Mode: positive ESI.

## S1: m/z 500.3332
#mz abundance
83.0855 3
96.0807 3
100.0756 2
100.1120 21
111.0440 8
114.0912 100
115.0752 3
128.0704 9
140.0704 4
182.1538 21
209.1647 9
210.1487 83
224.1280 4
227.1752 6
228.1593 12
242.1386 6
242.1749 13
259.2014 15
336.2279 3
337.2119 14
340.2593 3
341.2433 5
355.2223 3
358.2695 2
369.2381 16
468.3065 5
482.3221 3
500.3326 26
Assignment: Likely formula C25H45N3O7 ([M+H]+, ion C25H46N3O7+). Likely class: Fatty Acyls. Retention 5.7 min.
Peak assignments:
- 500.3326 C25H46N3O7+ precursor
- 468.3065 C24H42N3O6+
- 369.2381 C19H33N2O5+
- 341.2433 C18H33N2O4+
- 337.2119 C18H29N2O4+
- 259.2014 C13H27N2O3+
- 242.1749 C13H24NO3+
- 242.1386 C12H20NO4+
- 228.1593 C12H22NO3+
- 227.1752 C12H23N2O2+
- 210.1487 C12H20NO2+
- 209.1647 C12H21N2O+
- 182.1538 C11H20NO+
- 140.0704 C7H10NO2+
- 128.0704 C6H10NO2+
- 114.0912 C6H12NO+
- 111.0440 C6H7O2+
- 100.1120 C6H14N+

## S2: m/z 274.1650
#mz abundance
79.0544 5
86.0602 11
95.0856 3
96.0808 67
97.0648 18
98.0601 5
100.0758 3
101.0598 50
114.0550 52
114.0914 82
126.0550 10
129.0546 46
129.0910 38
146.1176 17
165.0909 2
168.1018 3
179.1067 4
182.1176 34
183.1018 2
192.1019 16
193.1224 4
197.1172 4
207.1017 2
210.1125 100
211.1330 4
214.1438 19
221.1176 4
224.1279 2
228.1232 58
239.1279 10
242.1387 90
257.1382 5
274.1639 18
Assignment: Ion formula C13H24NO5+; adduct and structure open. Likely class: Fatty Acyls. Retention 5.6 min.
Peak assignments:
- 274.1639 C13H24NO5+ precursor
- 257.1382 C13H21O5+
- 242.1387 C12H20NO4+
- 239.1279 C13H19O4+
- 228.1232 C11H18NO4+
- 214.1438 C11H20NO3+
- 211.1330 C12H19O3+
- 210.1125 C11H16NO3+
- 197.1172 C11H17O3+
- 192.1019 C11H14NO2+
- 182.1176 C10H16NO2+
- 146.1176 C7H16NO2+
- 129.0910 C7H13O2+
- 129.0546 C6H9O3+
- 126.0550 C6H8NO2+
- 114.0914 C6H12NO+
- 114.0550 C5H8NO2+
- 101.0598 C5H9O2+
- 98.0601 C5H8NO+
- 97.0648 C6H9O+
- 96.0808 C6H10N+
- 86.0602 C4H8NO+
- 79.0544 C6H7+

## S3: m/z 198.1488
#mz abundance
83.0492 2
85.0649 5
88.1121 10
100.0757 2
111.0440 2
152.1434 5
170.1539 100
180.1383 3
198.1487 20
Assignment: Ion formula C11H20NO2+; adduct and structure open. Retention 5.7 min.
Peak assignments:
- 198.1487 C11H20NO2+ precursor
- 170.1539 C10H20NO+
- 152.1434 C10H18N+
- 88.1121 C5H14N+
- 85.0649 C5H9O+

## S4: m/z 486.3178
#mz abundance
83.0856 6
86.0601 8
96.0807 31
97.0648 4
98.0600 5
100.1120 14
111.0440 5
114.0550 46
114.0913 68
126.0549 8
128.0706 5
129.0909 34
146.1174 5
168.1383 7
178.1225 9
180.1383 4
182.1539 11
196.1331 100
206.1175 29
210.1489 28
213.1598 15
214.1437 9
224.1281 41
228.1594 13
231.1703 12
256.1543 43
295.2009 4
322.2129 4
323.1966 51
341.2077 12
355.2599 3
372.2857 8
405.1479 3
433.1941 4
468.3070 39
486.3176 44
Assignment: Likely formula C24H43N3O7 ([M+H]+, ion C24H44N3O7+). Retention 5.6 min.
Peak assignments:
- 486.3176 C24H44N3O7+ precursor
- 468.3070 C24H42N3O6+
- 372.2857 C19H38N3O4+
- 341.2077 C17H29N2O5+
- 323.1966 C17H27N2O4+
- 256.1543 C13H22NO4+
- 231.1703 C11H23N2O3+
- 228.1594 C12H22NO3+
- 224.1281 C12H18NO3+
- 214.1437 C11H20NO3+
- 213.1598 C11H21N2O2+
- 210.1489 C12H20NO2+
- 206.1175 C12H16NO2+
- 196.1331 C11H18NO2+
- 182.1539 C11H20NO+
- 180.1383 C11H18NO+
- 178.1225 C11H16NO+
- 168.1383 C10H18NO+
- 146.1174 C7H16NO2+
- 129.0909 C7H13O2+
- 128.0706 C6H10NO2+
- 126.0549 C6H8NO2+
- 114.0913 C6H12NO+
- 114.0550 C5H8NO2+
- 111.0440 C6H7O2+
- 100.1120 C6H14N+
- 98.0600 C5H8NO+
- 96.0807 C6H10N+
- 86.0601 C4H8NO+
- 83.0856 C6H11+

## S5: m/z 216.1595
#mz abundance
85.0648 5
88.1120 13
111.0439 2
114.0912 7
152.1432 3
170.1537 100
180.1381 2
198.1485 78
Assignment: Likely formula C11H21NO3 ([M+H]+, ion C11H22NO3+). Likely class: Fatty Acyls. Retention 5.7 min.
Peak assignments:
- 198.1485 C11H20NO2+
- 170.1537 C10H20NO+
- 114.0912 C6H12NO+
- 88.1120 C5H14N+
- 85.0648 C5H9O+
Possible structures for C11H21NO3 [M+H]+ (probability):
- 6-oxo-6-(pentylamino)hexanoic acid, CCCCCNC(=O)CCCCC(=O)O 0.39
- 6-(3-methylbutylamino)-6-oxohexanoic acid, CC(C)CCNC(=O)CCCCC(=O)O 0.19
- 6-(2-methylbutylamino)-6-oxohexanoic acid, CCC(C)CNC(=O)CCCCC(=O)O 0.09
- none of these 0.33

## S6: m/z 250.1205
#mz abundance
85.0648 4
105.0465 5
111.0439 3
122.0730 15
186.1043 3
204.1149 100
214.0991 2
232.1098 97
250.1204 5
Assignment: Likely formula C11H20ClNO3 ([M+H]+, ion C11H21ClNO3+). Likely class: Fatty Acyls. Retention 5.7 min.
Peak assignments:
- 250.1204 C11H21ClNO3+ precursor
- 232.1098 C11H19ClNO2+
- 204.1149 C10H19ClNO+
- 122.0730 C5H13ClN+
- 105.0465 C5H10Cl+
Possible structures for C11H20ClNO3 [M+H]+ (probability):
- O=C(O)CCCCC(=O)NCCCCCCl (in silico) 0.21
- none of these 0.79

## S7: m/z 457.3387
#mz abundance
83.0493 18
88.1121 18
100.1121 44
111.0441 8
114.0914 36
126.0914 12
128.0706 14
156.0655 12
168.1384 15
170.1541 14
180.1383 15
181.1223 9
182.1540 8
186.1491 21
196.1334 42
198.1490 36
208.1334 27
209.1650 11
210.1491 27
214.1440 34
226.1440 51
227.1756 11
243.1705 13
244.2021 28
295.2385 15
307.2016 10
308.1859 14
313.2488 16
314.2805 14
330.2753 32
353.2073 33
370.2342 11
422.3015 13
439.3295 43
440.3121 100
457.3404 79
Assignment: Ion formula C23H45N4O5+; adduct and structure open. Retention 5.6 min.
Peak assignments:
- 457.3404 C23H45N4O5+ precursor
- 440.3121 C23H42N3O5+
- 422.3015 C23H40N3O4+
- 370.2342 C18H32N3O5+
- 330.2753 C17H36N3O3+
- 314.2805 C17H36N3O2+
- 313.2488 C17H33N2O3+
- 295.2385 C17H31N2O2+
- 244.2021 C12H26N3O2+
- 243.1705 C12H23N2O3+
- 227.1756 C12H23N2O2+
- 226.1440 C12H20NO3+
- 214.1440 C11H20NO3+
- 210.1491 C12H20NO2+
- 209.1650 C12H21N2O+
- 208.1334 C12H18NO2+
- 198.1490 C11H20NO2+
- 196.1334 C11H18NO2+
- 186.1491 C10H20NO2+
- 182.1540 C11H20NO+
- 181.1223 C11H17O2+
- 180.1383 C11H18NO+
- 170.1541 C10H20NO+
- 168.1384 C10H18NO+
- 156.0655 C7H10NO3+
- 128.0706 C6H10NO2+
- 126.0914 C7H12NO+
- 114.0914 C6H12NO+
- 111.0441 C6H7O2+
- 100.1121 C6H14N+
- 88.1121 C5H14N+
- 83.0493 C5H7O+

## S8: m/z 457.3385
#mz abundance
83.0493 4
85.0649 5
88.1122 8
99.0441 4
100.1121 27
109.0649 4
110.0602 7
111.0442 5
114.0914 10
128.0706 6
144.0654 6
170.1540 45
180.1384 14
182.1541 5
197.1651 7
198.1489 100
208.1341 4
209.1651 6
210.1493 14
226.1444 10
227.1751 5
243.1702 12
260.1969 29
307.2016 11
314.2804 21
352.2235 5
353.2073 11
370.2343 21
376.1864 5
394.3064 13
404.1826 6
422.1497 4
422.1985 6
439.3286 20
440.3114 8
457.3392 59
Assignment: Likely formula C23H44N4O5 ([M+H]+, ion C23H45N4O5+). Retention 5.7 min.
Peak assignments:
- 457.3392 C23H45N4O5+ precursor
- 440.3114 C23H42N3O5+
- 439.3286 C23H43N4O4+
- 394.3064 C22H40N3O3+
- 370.2343 C18H32N3O5+
- 314.2804 C17H36N3O2+
- 260.1969 C12H26N3O3+
- 243.1702 C12H23N2O3+
- 227.1751 C12H23N2O2+
- 226.1444 C12H20NO3+
- 210.1493 C12H20NO2+
- 209.1651 C12H21N2O+
- 208.1341 C12H18NO2+
- 198.1489 C11H20NO2+
- 197.1651 C11H21N2O+
- 182.1541 C11H20NO+
- 180.1384 C11H18NO+
- 170.1540 C10H20NO+
- 144.0654 C6H10NO3+
- 128.0706 C6H10NO2+
- 114.0914 C6H12NO+
- 111.0442 C6H7O2+
- 110.0602 C6H8NO+
- 109.0649 C7H9O+
- 100.1121 C6H14N+
- 99.0441 C5H7O2+
- 88.1122 C5H14N+
- 85.0649 C5H9O+
- 83.0493 C5H7O+

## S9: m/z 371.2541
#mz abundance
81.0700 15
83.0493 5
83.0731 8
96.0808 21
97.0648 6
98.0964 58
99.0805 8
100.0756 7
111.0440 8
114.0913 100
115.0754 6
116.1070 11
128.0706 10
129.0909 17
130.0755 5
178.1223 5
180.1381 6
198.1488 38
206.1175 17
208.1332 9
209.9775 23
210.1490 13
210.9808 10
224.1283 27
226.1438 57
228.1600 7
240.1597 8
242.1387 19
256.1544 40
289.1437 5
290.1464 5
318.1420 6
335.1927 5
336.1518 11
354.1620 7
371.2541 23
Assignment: Likely formula C19H34N2O5 ([M+H]+, ion C19H35N2O5+). Retention 5.7 min.
Peak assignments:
- 371.2541 C19H35N2O5+ precursor
- 256.1544 C13H22NO4+
- 242.1387 C12H20NO4+
- 240.1597 C13H22NO3+
- 228.1600 C12H22NO3+
- 226.1438 C12H20NO3+
- 224.1283 C12H18NO3+
- 210.1490 C12H20NO2+
- 208.1332 C12H18NO2+
- 198.1488 C11H20NO2+
- 180.1381 C11H18NO+
- 178.1223 C11H16NO+
- 129.0909 C7H13O2+
- 128.0706 C6H10NO2+
- 116.1070 C6H14NO+
- 115.0754 C6H11O2+
- 114.0913 C6H12NO+
- 111.0440 C6H7O2+
- 100.0756 C5H10NO+
- 99.0805 C6H11O+
- 98.0964 C6H12N+
- 97.0648 C6H9O+
- 96.0808 C6H10N+
- 83.0493 C5H7O+
- 81.0700 C6H9+

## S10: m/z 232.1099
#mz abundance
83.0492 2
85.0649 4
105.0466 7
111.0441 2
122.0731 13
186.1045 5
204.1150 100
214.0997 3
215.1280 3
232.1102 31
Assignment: Ion formula C11H19ClNO2+; adduct and structure open. Retention 5.7 min.
Peak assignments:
- 232.1102 C11H19ClNO2+ precursor
- 204.1150 C10H19ClNO+
- 186.1045 C10H17ClN+
- 122.0731 C5H13ClN+
- 105.0466 C5H10Cl+

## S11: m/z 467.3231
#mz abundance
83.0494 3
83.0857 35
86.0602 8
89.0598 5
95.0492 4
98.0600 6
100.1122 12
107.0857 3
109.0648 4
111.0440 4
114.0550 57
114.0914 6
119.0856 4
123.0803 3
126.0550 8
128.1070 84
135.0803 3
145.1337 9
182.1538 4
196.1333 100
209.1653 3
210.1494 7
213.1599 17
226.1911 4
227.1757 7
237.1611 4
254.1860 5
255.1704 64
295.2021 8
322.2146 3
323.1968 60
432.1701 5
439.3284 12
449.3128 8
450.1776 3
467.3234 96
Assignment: Likely formula C24H42N4O5 ([M+H]+, ion C24H43N4O5+). Retention 5.7 min.
Peak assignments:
- 467.3234 C24H43N4O5+ precursor
- 449.3128 C24H41N4O4+
- 439.3284 C23H43N4O4+
- 323.1968 C17H27N2O4+
- 295.2021 C16H27N2O3+
- 255.1704 C13H23N2O3+
- 254.1860 C13H24N3O2+
- 227.1757 C12H23N2O2+
- 226.1911 C12H24N3O+
- 213.1599 C11H21N2O2+
- 210.1494 C12H20NO2+
- 196.1333 C11H18NO2+
- 145.1337 C7H17N2O+
- 128.1070 C7H14NO+
- 126.0550 C6H8NO2+
- 114.0914 C6H12NO+
- 114.0550 C5H8NO2+
- 100.1122 C6H14N+
- 98.0600 C5H8NO+
- 86.0602 C4H8NO+
- 83.0857 C6H11+

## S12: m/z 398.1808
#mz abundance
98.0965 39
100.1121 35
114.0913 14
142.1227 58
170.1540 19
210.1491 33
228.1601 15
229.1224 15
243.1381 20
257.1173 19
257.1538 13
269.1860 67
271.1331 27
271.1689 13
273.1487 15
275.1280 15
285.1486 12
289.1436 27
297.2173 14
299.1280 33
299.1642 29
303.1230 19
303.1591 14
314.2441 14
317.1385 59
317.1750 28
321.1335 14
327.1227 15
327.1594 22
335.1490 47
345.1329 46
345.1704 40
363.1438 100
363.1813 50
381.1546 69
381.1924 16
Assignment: Ion formula C19H28NO8+; adduct and structure open. Retention 5.7 min.
Peak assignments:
- 381.1546 C19H25O8+
- 363.1438 C19H23O7+
- 345.1329 C19H21O6+
- 335.1490 C18H23O6+
- 327.1227 C19H19O5+
- 321.1335 C17H21O6+
- 317.1385 C18H21O5+
- 303.1591 C18H23O4+
- 303.1230 C17H19O5+
- 299.1280 C18H19O4+
- 289.1436 C17H21O4+
- 285.1486 C18H21O3+
- 275.1280 C16H19O4+
- 273.1487 C17H21O3+
- 271.1689 C18H23O2+
- 271.1331 C17H19O3+
- 257.1538 C17H21O2+
- 257.1173 C16H17O3+
- 243.1381 C16H19O2+
- 229.1224 C15H17O2+
- 228.1601 C12H22NO3+
- 210.1491 C12H20NO2+
- 170.1540 C10H20NO+

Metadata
Source given for the study: environmental samples
Mass spectrometer: Q Exactive
Study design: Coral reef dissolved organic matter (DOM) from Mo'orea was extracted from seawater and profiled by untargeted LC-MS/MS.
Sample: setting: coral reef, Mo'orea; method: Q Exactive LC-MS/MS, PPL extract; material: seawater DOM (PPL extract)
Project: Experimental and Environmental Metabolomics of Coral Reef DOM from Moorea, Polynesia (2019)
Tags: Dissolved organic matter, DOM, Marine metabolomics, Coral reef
